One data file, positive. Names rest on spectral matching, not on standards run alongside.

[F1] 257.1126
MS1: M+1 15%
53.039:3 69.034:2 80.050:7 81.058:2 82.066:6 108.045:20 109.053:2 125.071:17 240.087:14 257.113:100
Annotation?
C11H17N2O5+; most likely C11H16N2O5 as [M+H]+. No structure assigned. Confidence 0.75. Retention time: 385 s.
Peaks: 53.039: C4H5+; 69.034: C4H5O+; 80.050: C5H6N+; 82.066: C5H8N+; 108.045: C6H6NO+; 125.071: C6H9N2O+; 240.087: C11H14NO5+ (loss of NH3); 257.113: C11H17N2O5+ (precursor)
Possible structures for C11H16N2O5 [M+H]+ (probability): 1-(beta-Ribofuranosyl)-1,4-dihydronicotinamide, NC(=O)C1=CN(C2OC(CO)C(O)C2O)C=CC1 0.49; none of these 0.51

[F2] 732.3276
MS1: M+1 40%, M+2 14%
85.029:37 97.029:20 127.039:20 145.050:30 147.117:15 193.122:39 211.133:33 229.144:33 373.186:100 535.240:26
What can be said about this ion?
C30H54NO19+; most likely C30H50O19 as [M+NH4]+. No structure assigned. Confidence 0.90. Retention time: 332 s.
Peaks: 85.029: C4H5O2+; 97.029: C5H5O2+; 127.039: C6H7O3+; 145.050: C6H9O4+; 147.117: C11H15+; 193.122: C12H17O2+; 211.133: C12H19O3+; 229.144: C12H21O4+; 373.186: C18H29O8+; 535.240: C24H39O13+

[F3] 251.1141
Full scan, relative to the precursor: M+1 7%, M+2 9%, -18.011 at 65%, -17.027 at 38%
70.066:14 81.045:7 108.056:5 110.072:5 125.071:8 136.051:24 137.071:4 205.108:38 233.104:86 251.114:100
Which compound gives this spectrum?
C11H15N4O3+; most likely C11H14N4O3 as [M+H]+. No structure assigned. Confidence 0.98. Retention time: 328 s.
Peaks: 70.066: C4H8N+; 81.045: C4H5N2+; 108.056: C5H6N3+; 110.072: C5H8N3+; 125.071: C6H9N2O+; 136.051: C6H6N3O+; 137.071: C7H9N2O+; 205.108: C10H13N4O+ (loss of CH2O2); 233.104: C11H13N4O2+ (loss of H2O); 251.114: C11H15N4O3+ (precursor)

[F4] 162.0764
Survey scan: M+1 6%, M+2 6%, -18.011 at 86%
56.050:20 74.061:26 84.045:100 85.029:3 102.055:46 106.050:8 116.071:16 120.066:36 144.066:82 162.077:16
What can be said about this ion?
C6H12NO4+; most likely C6H11NO4 as [M+H]+. No structure assigned. Confidence 0.94. Retention time: 410 s.
Peaks: 56.050: C3H6N+; 74.061: C3H8NO+ (loss of C3H4O3); 84.045: C4H6NO+ (loss of C2H6O3); 102.055: C4H8NO2+ (loss of C2H4O2); 106.050: C3H8NO3+ (loss of C3H4O); 116.071: C5H10NO2+ (loss of CH2O2); 120.066: C4H10NO3+ (loss of C2H2O); 144.066: C6H10NO3+ (loss of H2O); 162.077: C6H12NO4+ (precursor)
Possible structures for C6H11NO4 [M+H]+ (probability): N-acetyl-threonine, CC(=O)NC(C(=O)O)C(C)O 0.33; none of these 0.67

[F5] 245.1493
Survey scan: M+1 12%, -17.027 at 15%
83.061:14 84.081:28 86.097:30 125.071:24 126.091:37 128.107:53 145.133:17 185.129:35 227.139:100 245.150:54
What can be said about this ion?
C11H21N2O4+; most likely C11H20N2O4 as [M+H]+. No structure assigned. Confidence 0.95. Retention time: 288 s.
Peaks: 83.061: C4H7N2+; 84.081: C5H10N+; 86.097: C5H12N+; 125.071: C6H9N2O+; 126.091: C7H12NO+; 128.107: C7H14NO+; 145.133: C7H17N2O+; 185.129: C9H17N2O2+ (loss of C2H4O2); 227.139: C11H19N2O3+ (loss of H2O); 245.150: C11H21N2O4+ (precursor)
Possible structures for C11H20N2O4 [M+H]+ (probability): CC(=O)NCCCCCNC(=O)CCC(=O)O (in silico) 0.23; none of these 0.77

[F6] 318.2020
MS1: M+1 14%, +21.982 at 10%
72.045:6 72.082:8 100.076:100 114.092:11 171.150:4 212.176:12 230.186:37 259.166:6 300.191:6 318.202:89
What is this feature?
The ion is C14H28N3O5+. Confidence 0.98. Retention time: 302 s.
Peaks: 72.045: C3H6NO+; 72.082: C4H10N+; 100.076: C5H10NO+; 114.092: C6H12NO+; 171.150: C9H19N2O+; 212.176: C11H22N3O+; 230.186: C11H24N3O2+ (loss of C3H4O3); 259.166: C12H23N2O4+ (loss of C2H5NO); 300.191: C14H26N3O4+ (loss of H2O); 318.202: C14H28N3O5+ (precursor)

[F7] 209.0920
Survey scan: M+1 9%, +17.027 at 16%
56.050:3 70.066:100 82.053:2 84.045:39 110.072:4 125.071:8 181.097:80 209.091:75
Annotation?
The ion is C10H13N2O3+. Likely class: Carboxylic acids and derivatives. Confidence 1.00. Retention time: 354 s.
Peaks: 70.066: C4H8N+; 84.045: C4H6NO+; 125.071: C6H9N2O+ (loss of C4H4O2); 181.097: C9H13N2O2+ (loss of CO); 209.091: C10H13N2O3+ (precursor)
Possible structures (probability): 1,7-diazatricyclo[7.3.0.03,7]dodecane-2,6,8-trione, O=C1C2CCC(=O)N2C(=O)C2CCCN12 as [M+H]+ 0.21; Cyclo(Pro-Glu), O=C(O)CCC1NC(=O)C2CCCN2C1=O as [M+H-H2O]+ 0.10; PyroGlu-Pro, O=C1CCC(C(=O)N2CCCC2C(=O)O)N1 as [M+H-H2O]+ 0.06; none of these 0.63

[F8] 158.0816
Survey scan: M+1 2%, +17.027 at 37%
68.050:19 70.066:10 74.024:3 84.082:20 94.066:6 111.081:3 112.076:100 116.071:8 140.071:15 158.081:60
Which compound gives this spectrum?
The ion is C7H12NO3+. Confidence 1.00. Retention time: 422 s.
Peaks: 68.050: C4H6N+ (loss of C3H6O3); 70.066: C4H8N+ (loss of C3H4O3); 84.082: C5H10N+ (loss of C2H2O3); 94.066: C6H8N+ (loss of CH2O2 + H2O); 112.076: C6H10NO+ (loss of CH2O2); 116.071: C5H10NO2+ (loss of C2H2O); 140.071: C7H10NO2+ (loss of H2O); 158.081: C7H12NO3+ (precursor)

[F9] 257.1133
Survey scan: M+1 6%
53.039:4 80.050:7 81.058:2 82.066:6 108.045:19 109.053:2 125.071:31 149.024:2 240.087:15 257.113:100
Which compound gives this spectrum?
C11H17N2O5+; most likely C11H16N2O5 as [M+H]+. No structure assigned. Confidence 0.75. Retention time: 360 s.
Peaks: 53.039: C4H5+; 80.050: C5H6N+; 82.066: C5H8N+; 108.045: C6H6NO+; 125.071: C6H9N2O+; 149.024: C8H5O3+; 240.087: C11H14NO5+ (loss of NH3); 257.113: C11H17N2O5+ (precursor)
Possible structures for C11H16N2O5 [M+H]+ (probability): 1-(beta-Ribofuranosyl)-1,4-dihydronicotinamide, NC(=O)C1=CN(C2OC(CO)C(O)C2O)C=CC1 0.49; none of these 0.51

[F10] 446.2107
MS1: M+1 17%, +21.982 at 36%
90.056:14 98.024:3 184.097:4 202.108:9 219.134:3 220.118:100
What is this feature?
Not annotated. Retention time: 369 s.

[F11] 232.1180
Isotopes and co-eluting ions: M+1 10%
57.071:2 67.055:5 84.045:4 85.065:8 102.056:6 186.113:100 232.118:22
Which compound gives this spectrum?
C10H18NO5+; most likely C10H17NO5 as [M+H]+. No structure assigned. Likely class: Carboxylic acids and derivatives. Confidence 0.92. Retention time: 372 s.
Peaks: 67.055: C5H7+; 84.045: C4H6NO+; 85.065: C5H9O+; 102.056: C4H8NO2+; 186.113: C9H16NO3+ (loss of CH2O2); 232.118: C10H18NO5+ (precursor)

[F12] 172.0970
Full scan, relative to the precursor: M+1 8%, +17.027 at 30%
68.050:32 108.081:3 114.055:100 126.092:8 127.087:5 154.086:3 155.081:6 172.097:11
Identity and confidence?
C8H14NO3+; most likely C8H13NO3 as [M+H]+. No structure assigned. Confidence 0.99. Retention time: 426 s.
Peaks: 68.050: C4H6N+; 114.055: C5H8NO2+ (loss of C3H6O); 126.092: C7H12NO+ (loss of CH2O2); 172.097: C8H14NO3+ (precursor)
Possible structures for C8H13NO3 [M+H]+ (probability): CC(=O)CC1CCC(C(=O)O)N1 (in silico) 0.15; none of these 0.85

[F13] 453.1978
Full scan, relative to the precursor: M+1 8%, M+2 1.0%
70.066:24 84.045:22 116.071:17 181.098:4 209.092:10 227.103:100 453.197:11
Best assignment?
The ion is C20H29N4O8+. Confidence 0.93. Retention time: 339 s.
Peaks: 70.066: C4H8N+; 84.045: C4H6NO+; 116.071: C5H10NO2+; 181.098: C9H13N2O2+; 209.092: C10H13N2O3+; 227.103: C10H15N2O4+; 453.197: C20H29N4O8+ (precursor)

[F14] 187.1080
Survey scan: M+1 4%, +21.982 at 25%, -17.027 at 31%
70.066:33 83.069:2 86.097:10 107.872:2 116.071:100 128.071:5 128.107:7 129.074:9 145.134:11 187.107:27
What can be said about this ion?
C8H15N2O3+; most likely C8H14N2O3 as [M+H]+. No structure assigned. Likely class: Carboxylic acids and derivatives. Confidence 0.93. Retention time: 425 s.
Peaks: 70.066: C4H8N+; 86.097: C5H12N+; 116.071: C5H10NO2+ (loss of C3H5NO); 128.071: C6H10NO2+ (loss of C2H5NO); 128.107: C7H14NO+ (loss of CHNO2); 187.107: C8H15N2O3+ (precursor)
Possible structures for C8H14N2O3 [M+H]+ (probability): Alanyl-proline, CC(N)C(=O)N1CCCC1C(=O)O 0.35; 1-[2-(methylamino)acetyl]pyrrolidine-2-carboxylic acid, CNCC(=O)N1CCCC1C(=O)O 0.23; none of these 0.42

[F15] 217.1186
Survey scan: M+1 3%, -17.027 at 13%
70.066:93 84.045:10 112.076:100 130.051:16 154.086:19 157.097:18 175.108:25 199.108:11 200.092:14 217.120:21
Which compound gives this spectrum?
The ion is C9H17N2O4+. Likely class: Carboxylic acids and derivatives. Confidence 1.00. Retention time: 378 s.
Peaks: 70.066: C4H8N+; 84.045: C4H6NO+; 112.076: C6H10NO+; 130.051: C5H8NO3+ (loss of C4H9NO); 154.086: C8H12NO2+ (loss of CH5NO2); 157.097: C7H13N2O2+ (loss of C2H4O2); 175.108: C7H15N2O3+ (loss of C2H2O); 199.108: C9H15N2O3+ (loss of H2O); 200.092: C9H14NO4+ (loss of NH3); 217.120: C9H17N2O4+ (precursor)

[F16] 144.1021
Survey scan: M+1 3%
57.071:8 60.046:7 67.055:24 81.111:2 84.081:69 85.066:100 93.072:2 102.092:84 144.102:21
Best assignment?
The ion is C7H14NO2+. Confidence 0.99. Retention time: 331 s.
Peaks: 67.055: C5H7+ (loss of C2H7NO2); 84.081: C5H10N+ (loss of C2H4O2); 85.066: C5H9O+ (loss of C2H5NO); 102.092: C5H12NO+ (loss of C2H2O); 144.102: C7H14NO2+ (precursor)

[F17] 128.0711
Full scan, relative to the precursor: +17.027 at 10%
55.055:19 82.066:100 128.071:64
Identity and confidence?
The ion is C6H10NO2+. Confidence 1.00. Retention time: 296 s.
Peaks: 55.055: C4H7+ (loss of C2H3NO2); 82.066: C5H8N+ (loss of CH2O2); 128.071: C6H10NO2+ (precursor)
Possible structures (probability): O=C(O)C1=NCCCC1 as [M+H]+ 0.16; Isoguvacine, O=C(O)C1=CCNCC1 as [M+H]+ 0.07; O=C(O)C1CCC(O)CN1 as [M+H-H2O]+ 0.04; 4-Methylene-proline, C=C1CNC(C(=O)O)C1 as [M+H]+ 0.04; none of these 0.69

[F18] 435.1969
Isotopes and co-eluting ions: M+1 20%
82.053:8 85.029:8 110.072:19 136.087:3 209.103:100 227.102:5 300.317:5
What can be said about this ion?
Not annotated. Retention time: 396 s.

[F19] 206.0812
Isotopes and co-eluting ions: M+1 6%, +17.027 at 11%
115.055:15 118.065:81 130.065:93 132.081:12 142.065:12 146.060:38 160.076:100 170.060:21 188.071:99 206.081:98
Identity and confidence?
Level 2: Indolelactic acid | C11H11NO3 | [M+H]+ | O=C(O)C(O)Cc1c[nH]c2ccccc12. Retention time: 339 s.
Peaks: 115.055: C9H7+ (loss of C2H5NO3); 118.065: C8H8N+ (loss of C3H4O3); 130.065: C9H8N+ indolylmethyl (quinolinium); 132.081: C9H10N+ (loss of C2H2O3); 142.065: C10H8N+ (loss of CH2O2 + H2O); 146.060: C9H8NO+ (loss of C2H4O2); 160.076: C10H10NO+ (loss of CH2O2); 170.060: C11H8NO+ (loss of 2 H2O); 188.071: C11H10NO2+ (loss of H2O); 206.081: C11H12NO3+ (precursor)

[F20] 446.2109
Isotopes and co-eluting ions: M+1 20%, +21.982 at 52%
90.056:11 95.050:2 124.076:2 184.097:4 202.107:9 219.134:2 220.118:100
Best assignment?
No annotation. Retention time: 376 s.

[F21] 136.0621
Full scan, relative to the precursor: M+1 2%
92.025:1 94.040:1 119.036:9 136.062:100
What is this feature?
The ion is C5H6N5+. Confidence 1.00. Retention time: 377 s.
Peaks: 92.025: C4H2N3+ (loss of CH4N2); 94.040: C4H4N3+ (loss of CH2N2); 119.036: C5H3N4+ (loss of NH3); 136.062: C5H6N5+ (precursor)

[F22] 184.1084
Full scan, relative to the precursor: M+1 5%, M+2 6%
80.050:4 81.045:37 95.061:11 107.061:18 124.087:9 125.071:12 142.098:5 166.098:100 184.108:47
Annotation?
C8H14N3O2+; most likely C8H13N3O2 as [M+H]+. No structure assigned. Confidence 0.99. Retention time: 343 s.
Peaks: 81.045: C4H5N2+; 95.061: C5H7N2+ (loss of C3H7NO2); 107.061: C6H7N2+ (loss of C2H7NO2); 124.087: C6H10N3+ (loss of C2H4O2); 125.071: C6H9N2O+ (loss of C2H5NO); 142.098: C6H12N3O+ (loss of C2H2O); 166.098: C8H12N3O+ (loss of H2O); 184.108: C8H14N3O2+ (precursor)
Possible structures for C8H13N3O2 [M+H]+ (probability): N-[(2S)-1-hydroxy-3-(1H-imidazol-5-yl)propan-2-yl]acetamide, CC(=O)NC(CO)Cc1c[nH]cn1 (in silico) 0.21; none of these 0.79

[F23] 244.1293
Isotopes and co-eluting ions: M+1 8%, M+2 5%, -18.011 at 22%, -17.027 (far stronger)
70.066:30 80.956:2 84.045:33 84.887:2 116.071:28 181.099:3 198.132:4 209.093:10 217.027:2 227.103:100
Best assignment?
The ion is C10H18N3O4+. Likely class: Carboxylic acids and derivatives. Confidence 1.00. Retention time: 343 s.
Peaks: 70.066: C4H8N+; 84.045: C4H6NO+; 116.071: C5H10NO2+; 209.093: C10H13N2O3+ (loss of H2O + NH3); 227.103: C10H15N2O4+ (loss of NH3)
Possible structures (probability): glutaminylproline, NC(=O)CCC(N)C(=O)N1CCCC1C(=O)O as [M+H]+ 0.18; PyroGlu-Pro, O=C1CCC(C(=O)N2CCCC2C(=O)O)N1 as [M+NH4]+ 0.09; none of these 0.73

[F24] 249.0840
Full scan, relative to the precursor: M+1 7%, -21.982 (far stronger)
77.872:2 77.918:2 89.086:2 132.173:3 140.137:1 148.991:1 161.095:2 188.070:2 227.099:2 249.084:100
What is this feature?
Unknown. Retention time: 422 s.

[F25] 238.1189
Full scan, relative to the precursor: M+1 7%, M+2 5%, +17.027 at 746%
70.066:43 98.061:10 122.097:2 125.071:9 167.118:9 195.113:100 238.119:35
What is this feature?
The ion is C11H16N3O3+. Confidence 0.91. Retention time: 320 s.
Peaks: 70.066: C4H8N+; 98.061: C5H8NO+; 125.071: C6H9N2O+; 167.118: C9H15N2O+ (loss of C2HNO2); 195.113: C10H15N2O2+ (loss of HNCO); 238.119: C11H16N3O3+ (precursor)

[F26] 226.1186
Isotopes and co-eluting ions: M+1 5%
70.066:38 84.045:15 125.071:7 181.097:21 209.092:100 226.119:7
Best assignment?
C10H16N3O3+; most likely C10H15N3O3 as [M+H]+. No structure assigned. Likely class: Carboxylic acids and derivatives. Confidence 0.87. Retention time: 277 s.
Peaks: 70.066: C4H8N+; 84.045: C4H6NO+; 125.071: C6H9N2O+; 181.097: C9H13N2O2+ (loss of CH3NO); 209.092: C10H13N2O3+ (loss of NH3); 226.119: C10H16N3O3+ (precursor)
Possible structures for C10H15N3O3 [M+H]+ (probability): NC(=O)CCC1NC(=O)C2CCCN2C1=O (in silico) 0.20; NC(=O)C1CCC(=O)N2CCCC2C(=O)N1 0.04; NC(=O)C1CCCN1C(=O)C1CCC(=O)N1 0.03; none of these 0.73

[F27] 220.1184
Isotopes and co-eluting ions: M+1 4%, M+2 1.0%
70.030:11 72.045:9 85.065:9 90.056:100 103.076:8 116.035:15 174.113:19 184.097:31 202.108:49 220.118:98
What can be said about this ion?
Level 2: pantothenic acid | C9H17NO5 | [M+H]+ | CC(C)(CO)C(O)C(=O)NCCC(=O)O A positional isomer or stereoisomer could give the same spectrum. Retention time: 357 s.
Peaks: 70.030: C3H4NO+; 72.045: C3H6NO+; 85.065: C5H9O+; 90.056: C3H8NO2+; 103.076: C5H11O2+; 116.035: C4H6NO3+; 174.113: C8H16NO3+ (loss of CH2O2); 184.097: C9H14NO3+ (loss of 2 H2O); 202.108: C9H16NO4+ (loss of H2O); 220.118: C9H18NO5+ (precursor)

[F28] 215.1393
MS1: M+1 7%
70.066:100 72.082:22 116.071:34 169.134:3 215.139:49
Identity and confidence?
Tentative: H-Pro-Val-OH (C10H18N2O3, [M+H]+), C1CNC(C(=O)NC(C(=O)O)C(C)C)C1, or a close isomer. Retention time: 394 s.
Peaks: 70.066: C4H8N+; 72.082: C4H10N+; 116.071: C5H10NO2+ (loss of C5H9NO); 169.134: C9H17N2O+ (loss of CH2O2); 215.139: C10H19N2O3+ (precursor)

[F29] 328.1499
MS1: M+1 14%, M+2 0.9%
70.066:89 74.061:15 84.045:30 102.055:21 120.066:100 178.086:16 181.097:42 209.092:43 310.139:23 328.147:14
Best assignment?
C14H22N3O6+; most likely C14H21N3O6 as [M+H]+. No structure assigned. Confidence 0.75. Retention time: 398 s.
Peaks: 70.066: C4H8N+; 74.061: C3H8NO+; 84.045: C4H6NO+; 102.055: C4H8NO2+; 120.066: C4H10NO3+; 178.086: C10H12NO2+; 181.097: C9H13N2O2+; 209.092: C10H13N2O3+; 310.139: C14H20N3O5+ (loss of H2O)

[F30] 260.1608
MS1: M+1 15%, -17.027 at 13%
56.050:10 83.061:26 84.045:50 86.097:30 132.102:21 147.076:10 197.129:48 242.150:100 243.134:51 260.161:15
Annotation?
C11H22N3O4+; most likely C11H21N3O4 as [M+H]+. No structure assigned. Confidence 0.98. Retention time: 379 s.
Peaks: 56.050: C3H6N+; 83.061: C4H7N2+; 84.045: C4H6NO+; 86.097: C5H12N+; 132.102: C6H14NO2+; 147.076: C5H11N2O3+; 197.129: C10H17N2O2+ (loss of CH5NO2); 242.150: C11H20N3O3+ (loss of H2O); 243.134: C11H19N2O4+ (loss of NH3); 260.161: C11H22N3O4+ (precursor)
Possible structures for C11H21N3O4 [M+H]+ (probability): Gln-Ile, CCC(C)C(NC(=O)C(N)CCC(N)=O)C(=O)O 0.10; Gln-Leu, CC(C)CC(NC(=O)C(N)CCC(N)=O)C(=O)O 0.06; none of these 0.84

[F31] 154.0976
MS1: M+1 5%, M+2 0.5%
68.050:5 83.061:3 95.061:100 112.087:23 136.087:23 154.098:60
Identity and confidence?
[M+H]+, C7H11N3O, CC(O)=NCCc1cnc[nH]1, N-Acetylhistamine [level 2]. Retention time: 283 s.
Peaks: 68.050: C4H6N+ (loss of C3H6N2O); 83.061: C4H7N2+ (loss of C3H5NO); 95.061: C5H7N2+ (loss of C2H5NO); 112.087: C5H10N3+ (loss of C2H2O); 136.087: C7H10N3+ (loss of H2O); 154.098: C7H12N3O+ (precursor)

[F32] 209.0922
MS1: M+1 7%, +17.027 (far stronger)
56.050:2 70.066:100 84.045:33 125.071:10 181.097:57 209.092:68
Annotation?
The ion is C10H13N2O3+. Confidence 1.00. Retention time: 277 s.
Peaks: 70.066: C4H8N+; 84.045: C4H6NO+; 125.071: C6H9N2O+ (loss of C4H4O2); 181.097: C9H13N2O2+ (loss of CO); 209.092: C10H13N2O3+ (precursor)

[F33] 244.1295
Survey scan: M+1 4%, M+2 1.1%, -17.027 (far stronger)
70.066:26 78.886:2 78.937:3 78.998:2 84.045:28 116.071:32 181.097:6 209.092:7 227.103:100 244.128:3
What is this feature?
The ion is C10H18N3O4+. Confidence 1.00. Retention time: 399 s.
Peaks: 70.066: C4H8N+; 84.045: C4H6NO+; 116.071: C5H10NO2+; 181.097: C9H13N2O2+ (loss of CH5NO2); 209.092: C10H13N2O3+ (loss of H2O + NH3); 227.103: C10H15N2O4+ (loss of NH3); 244.128: C10H18N3O4+ (precursor)
Possible structures (probability): glutaminylproline, NC(=O)CCC(N)C(=O)N1CCCC1C(=O)O as [M+H]+ 0.18; PyroGlu-Pro, O=C1CCC(C(=O)N2CCCC2C(=O)O)N1 as [M+NH4]+ 0.09; none of these 0.73

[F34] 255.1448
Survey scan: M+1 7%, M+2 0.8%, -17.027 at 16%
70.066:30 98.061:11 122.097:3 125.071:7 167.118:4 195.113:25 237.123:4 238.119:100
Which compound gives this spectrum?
C11H19N4O3+; most likely C11H18N4O3 as [M+H]+. No structure assigned. Confidence 0.81. Retention time: 331 s.
Peaks: 70.066: C4H8N+; 98.061: C5H8NO+; 125.071: C6H9N2O+; 167.118: C9H15N2O+ (loss of C2H4N2O2); 195.113: C10H15N2O2+ (loss of CH4N2O); 238.119: C11H16N3O3+ (loss of NH3)
Possible structures for C11H18N4O3 [M+H]+ (probability): NC(=O)NCCCC1NC(=O)C2CCCN2C1=O (in silico) 0.20; none of these 0.80

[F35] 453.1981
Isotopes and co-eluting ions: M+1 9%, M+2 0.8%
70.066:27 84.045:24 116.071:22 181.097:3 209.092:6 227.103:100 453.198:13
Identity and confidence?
The ion is C20H29N4O8+. Confidence 0.93. Retention time: 415 s.
Peaks: 70.066: C4H8N+; 84.045: C4H6NO+; 116.071: C5H10NO2+; 209.092: C10H13N2O3+; 227.103: C10H15N2O4+; 453.198: C20H29N4O8+ (precursor)

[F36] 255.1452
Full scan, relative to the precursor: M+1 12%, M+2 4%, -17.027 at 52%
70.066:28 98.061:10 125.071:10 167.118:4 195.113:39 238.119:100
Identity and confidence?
C11H19N4O3+; most likely C11H18N4O3 as [M+H]+. No structure assigned. Confidence 0.81. Retention time: 295 s.
Peaks: 70.066: C4H8N+; 98.061: C5H8NO+; 125.071: C6H9N2O+; 195.113: C10H15N2O2+ (loss of CH4N2O); 238.119: C11H16N3O3+ (loss of NH3)
Possible structures for C11H18N4O3 [M+H]+ (probability): NC(=O)NCCCC1NC(=O)C2CCCN2C1=O (in silico) 0.20; none of these 0.80

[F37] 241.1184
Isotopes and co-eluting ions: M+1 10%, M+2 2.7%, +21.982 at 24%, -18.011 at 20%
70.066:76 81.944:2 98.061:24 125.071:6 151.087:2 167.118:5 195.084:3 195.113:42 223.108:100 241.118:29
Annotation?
C11H17N2O4+; most likely C11H16N2O4 as [M+H]+. No structure assigned. Confidence 0.97. Retention time: 326 s.
Peaks: 70.066: C4H8N+; 98.061: C5H8NO+; 125.071: C6H9N2O+; 167.118: C9H15N2O+ (loss of C2H2O3); 195.113: C10H15N2O2+ (loss of CH2O2); 223.108: C11H15N2O3+ (loss of H2O); 241.118: C11H17N2O4+ (precursor)
Possible structures for C11H16N2O4 [M+H]+ (probability): Matsudipeptide A, CC1OOC(C)N2C(=O)C3CCCN3C(=O)C12 0.13; O=C(O)CCCC1NC(=O)C2CCCN2C1=O (in silico) 0.09; O=C1C2CCCN2C(=O)C2(O)CCCC(O)N12 (in silico) 0.04; none of these 0.74

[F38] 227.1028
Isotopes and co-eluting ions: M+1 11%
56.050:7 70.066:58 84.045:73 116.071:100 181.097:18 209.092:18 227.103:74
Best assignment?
C10H14N2O4, seen as [M+H]+. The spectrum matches PyroGlu-Pro, C(=O)(C1CCC(=O)N1)N1CCCC1C(=O)O (MSI level 2). Regioisomers cannot be ruled out by MS2. Retention time: 388 s.
Peaks: 56.050: C3H6N+; 70.066: C4H8N+ pyrrolinium (proline/pyrrolidine immonium); 84.045: C4H6NO+; 116.071: C5H10NO2+; 181.097: C9H13N2O2+ (loss of CH2O2); 209.092: C10H13N2O3+ (loss of H2O); 227.103: C10H15N2O4+ (precursor)

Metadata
Source: Homo sapiens
Acquired on: Thermo Q Exactive HF hybrid Orbitrap
Material: feces
Clinical group: not peanut allergic (tolerant)
Time: infancy
Sample metadata: chromatography: HILIC; SeQuant ZIC-pHILIC (150 x 2.1 mm,5um); allergic infant: Tolerant infant
Project: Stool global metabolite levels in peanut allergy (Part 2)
